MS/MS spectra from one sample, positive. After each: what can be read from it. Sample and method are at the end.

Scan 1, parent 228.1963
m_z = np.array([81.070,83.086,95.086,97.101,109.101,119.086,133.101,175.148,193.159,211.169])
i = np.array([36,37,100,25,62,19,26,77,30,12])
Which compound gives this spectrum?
Composition C13H26NO2+; not identified further. Class: Fatty Acyls. Estimated probability 1.00. Elutes at 4.0 min.
Fragment ions: 211.169 = C13H23O2+ (NH3 lost); 193.159 = C13H21O+ (H2O + NH3 lost); 175.148 = C13H19+ (2 H2O + NH3 lost); 133.101 = C10H13+ (C3H13NO2 lost); 119.086 = C9H11+; 109.101 = C8H13+; 97.101 = C7H13+; 95.086 = C7H11+; 83.086 = C6H11+; 81.070 = C6H9+

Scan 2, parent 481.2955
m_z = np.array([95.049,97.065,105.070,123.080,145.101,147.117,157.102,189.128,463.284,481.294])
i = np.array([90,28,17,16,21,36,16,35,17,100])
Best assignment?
Composition C30H41O5+; not identified further. Class: Steroids and steroid derivatives. May be an in-source fragment. Estimated probability 1.00. Elutes at 3.7 min.
Fragment ions: 481.294 = C30H41O5+ (precursor); 463.284 = C30H39O4+ (H2O lost); 189.128 = C13H17O+; 157.102 = C12H13+; 147.117 = C11H15+; 145.101 = C11H13+; 123.080 = C8H11O+; 105.070 = C8H9+; 97.065 = C6H9O+; 95.049 = C6H7O+

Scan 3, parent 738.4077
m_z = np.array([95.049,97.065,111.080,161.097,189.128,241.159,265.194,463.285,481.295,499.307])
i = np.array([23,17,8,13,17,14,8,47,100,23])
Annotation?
Tentative: Cucurbitacin B 2-O-beta-D-glucoside (C38H56O13, [M+NH4]+), CC(=O)OC(C)(C)C=CC(=O)C(C)(O)C1C(O)CC2(C)C3CC=C4C(CC(OC5OC(CO)C(O)C(O)C5O)C(=O)C4(C)C)C3(C)C(=O)CC12C, or a close isomer. Elutes at 3.5 min.
Fragment ions: 499.307 = C30H43O6+; 481.295 = C30H41O5+; 265.194 = C20H25+; 241.159 = C17H21O+; 189.128 = C13H17O+; 161.097 = C11H13O+; 111.080 = C7H11O+; 97.065 = C6H9O+; 95.049 = C6H7O+

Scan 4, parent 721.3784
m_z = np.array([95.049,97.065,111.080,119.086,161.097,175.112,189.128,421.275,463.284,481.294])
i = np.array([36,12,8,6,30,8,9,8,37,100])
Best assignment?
Level 3: C38H56O13 | [M+H]+ | Cucurbitacin B 2-O-beta-D-glucoside or isomer | OC1CC2(C)C3CC=C4C(CC(OC5OC(CO)C(O)C(O)C5O)C(=O)C4(C)C)C3(C)C(=O)CC2(C)C1C(C)(O)C(=O)C=CC(C)(C)OC(C)=O. Elutes at 3.7 min.
Fragment ions: 481.294 = C30H41O5+; 463.284 = C30H39O4+; 421.275 = C28H37O3+; 161.097 = C11H13O+; 97.065 = C6H9O+; 95.049 = C6H7O+

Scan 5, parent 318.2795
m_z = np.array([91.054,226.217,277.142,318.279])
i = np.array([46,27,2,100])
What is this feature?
Composition C21H36NO+; not identified further. Estimated probability 0.99. Elutes at 4.1 min.
Fragment ions: 318.279 = C21H36NO+ (precursor); 226.217 = C14H28NO+ (C7H8 lost); 91.054 = C7H7+

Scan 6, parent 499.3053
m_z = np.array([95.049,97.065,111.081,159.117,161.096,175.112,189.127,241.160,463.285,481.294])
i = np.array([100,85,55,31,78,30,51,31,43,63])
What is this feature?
Composition C30H43O6+; not identified further. Class: Steroids and steroid derivatives. Estimated probability 1.00. Elutes at 3.7 min.
Fragment ions: 481.294 = C30H41O5+ (H2O lost); 463.285 = C30H39O4+ (2 H2O lost); 241.160 = C17H21O+; 189.127 = C13H17O+; 175.112 = C12H15O+; 161.096 = C11H13O+; 159.117 = C12H15+; 111.081 = C7H11O+; 97.065 = C6H9O+; 95.049 = C6H7O+

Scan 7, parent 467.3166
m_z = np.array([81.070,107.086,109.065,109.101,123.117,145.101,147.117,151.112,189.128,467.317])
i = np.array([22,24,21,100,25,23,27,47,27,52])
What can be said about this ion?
Composition C30H43O4+; not identified further. Estimated probability 0.97. Elutes at 3.3 min.
Fragment ions: 467.317 = C30H43O4+ (precursor); 189.128 = C13H17O+; 151.112 = C10H15O+; 147.117 = C11H15+; 145.101 = C11H13+; 123.117 = C9H15+; 109.101 = C8H13+; 109.065 = C7H9O+; 107.086 = C8H11+; 81.070 = C6H9+

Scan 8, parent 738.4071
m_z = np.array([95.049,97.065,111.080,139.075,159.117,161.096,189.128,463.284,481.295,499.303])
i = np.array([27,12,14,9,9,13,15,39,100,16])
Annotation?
Formula C38H56O13, ion [M+NH4]+. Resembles Cucurbitacin B 2-O-beta-D-glucoside (C(=CC(=O)C(C)(O)C1C(O)CC2(C)C3CC=C4C(CC(OC5OC(CO)C(O)C(O)C5O)C(=O)C4(C)C)C3(C)C(=O)CC12C)C(C)(C)OC(C)=O) but not peak for peak; possibly an isomer. Elutes at 3.6 min.
Fragment ions: 481.295 = C30H41O5+; 189.128 = C13H17O+; 161.096 = C11H13O+; 159.117 = C12H15+; 139.075 = C8H11O2+; 111.080 = C7H11O+; 97.065 = C6H9O+; 95.049 = C6H7O+

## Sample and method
Sample origin: Cucumis melo
Mass spectrometer: Q Exactive
Study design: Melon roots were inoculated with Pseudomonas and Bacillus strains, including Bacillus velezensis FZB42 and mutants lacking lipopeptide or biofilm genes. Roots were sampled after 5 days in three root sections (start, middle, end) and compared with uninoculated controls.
Run details: material: root, end section; treatment: Pseudomonas 1606 plus Bacillus FZB42; time: 5 days
Title: bacterized roots
Tags: Bacterized melon roots
Repository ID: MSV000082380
